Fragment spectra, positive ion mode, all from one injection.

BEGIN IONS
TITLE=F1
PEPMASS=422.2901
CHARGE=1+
75.0444 33 C3H7O2+
81.0701 22 C6H9+
93.0699 15 C7H9+
95.0857 21 C7H11+
99.0805 16 C6H11O+
107.0857 12 C8H11+
109.1013 24 C8H13+
113.0961 48 C7H13O+
121.1012 21 C9H13+
127.1118 53 C8H15O+
135.1167 15 C10H15+
147.1166 11 C11H15+
149.0233 29 C8H5O3+
259.2057 12 C18H27O+ (C6H13NO4 lost)
277.2161 100 C18H29O2+ (C6H11NO3 lost)
294.2424 71 C18H32NO2+ (C6H8O3 lost)
309.2420 61 C19H33O3+ (C5H7NO2 lost)
326.2683 23 C19H36NO3+ (C5H4O2 lost)
END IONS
The ion is C24H40NO5+. Confidence 0.93. RT 662 s.

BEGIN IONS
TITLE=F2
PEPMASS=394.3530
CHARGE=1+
83.0857 2
85.1014 23 C6H13+
89.0598 100
97.1012 3
103.0753 6 C5H11O2+
107.0702 12 C4H11O3+
111.1169 2
117.0908 5 C6H13O2+
133.0859 53
151.0967 9 C6H15O4+
177.1122 11
195.1227 85 C8H19O5+ (C13H29N lost)
227.2007 12
377.3267 21 C21H45O5+ (NH3 lost)
END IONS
C21H48NO5+; most likely C21H44O5 as [M+NH4]+. No structure assigned. Confidence 0.95. RT 663 s.
Ranked candidates for C21H44O5 [M+NH4]+: 2-[2-[2-(2-tridecoxyethoxy)ethoxy]ethoxy]ethanol, CCCCCCCCCCCCCOCCOCCOCCOCCO: 13% | 2-[2-[2-(2-tridecan-7-yloxyethoxy)ethoxy]ethoxy]ethanol, CCCCCCC(CCCCCC)OCCOCCOCCOCCO: 6% | CCCCCCCCCCCC(C)OCCOCCOCCOCCO (in silico): 4% | something else: 77%

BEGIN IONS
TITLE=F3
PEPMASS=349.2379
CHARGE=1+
81.0701 27 C6H9+
93.0701 9 C7H9+
95.0857 31 C7H11+
105.0700 9 C8H9+
107.0855 8 C8H11+
109.0648 18 C7H9O+
109.1014 16 C8H13+
121.1009 19 C9H13+
123.0804 19 C8H11O+
133.1013 24 C10H13+
138.1038 78
151.1119 22 C10H15O+ (C11H18O3 lost)
207.1745 100 C14H23O+ (C7H10O3 lost)
209.1176 59 C12H17O3+ (C9H16O lost)
293.1752 22 C17H25O4+ (C4H8 lost)
317.2120 9 C20H29O3+ (CH4O lost)
332.2660 36
349.2398 44 C21H33O4+ precursor
END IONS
The ion is C21H33O4+. Confidence 0.98. RT 664 s.

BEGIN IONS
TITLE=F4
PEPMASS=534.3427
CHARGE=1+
95.0857 3
107.0854 4 C8H11+
109.0647 2
109.1008 4
111.0438 3
111.0804 4
121.1017 2
135.1170 2
137.0963 2
153.0547 4
161.1330 3
181.0497 4 C9H9O4+
191.1074 3
209.1171 75 C12H17O3+
237.1120 100 C13H17O4+
293.1748 26 C17H25O4+
461.2537 27 C26H37O7+ (C4H11N lost)
517.3153 30 C30H45O7+ (NH3 lost)
END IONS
C30H48NO7+; most likely C30H44O7 as [M+NH4]+. No structure assigned. Confidence 0.92. RT 664 s.

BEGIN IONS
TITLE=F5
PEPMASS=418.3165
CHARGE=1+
81.0700 5 C6H9+
83.0493 17 C5H7O+
97.0649 13 C6H9O+
101.0597 16 C5H9O2+
109.1015 5 C8H13+
111.0441 100 C6H7O2+
115.0754 54 C6H11O2+
129.0546 63 C6H9O3+
135.1171 5 C10H15+
143.0703 66 C7H11O3+
147.0652 14 C6H11O4+
161.0809 98 C7H13O4+
191.1793 12 C14H23+
209.1901 11 C14H25O+
241.2164 11 C15H29O2+ (C7H15NO4 lost)
337.2368 6 C20H33O4+ (C2H11NO2 lost)
369.2625 4
387.2737 4 C21H39O6+ (CH5N lost)
END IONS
C22H44NO6+; most likely C22H40O6 as [M+NH4]+. No structure assigned. Confidence 1.00. RT 665 s.

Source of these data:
Source given for the study: environmental samples
MS platform: Q Exactive
Run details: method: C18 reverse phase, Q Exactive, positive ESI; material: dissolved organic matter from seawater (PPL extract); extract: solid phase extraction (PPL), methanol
Project: Lab ETNP 2017 and 2018
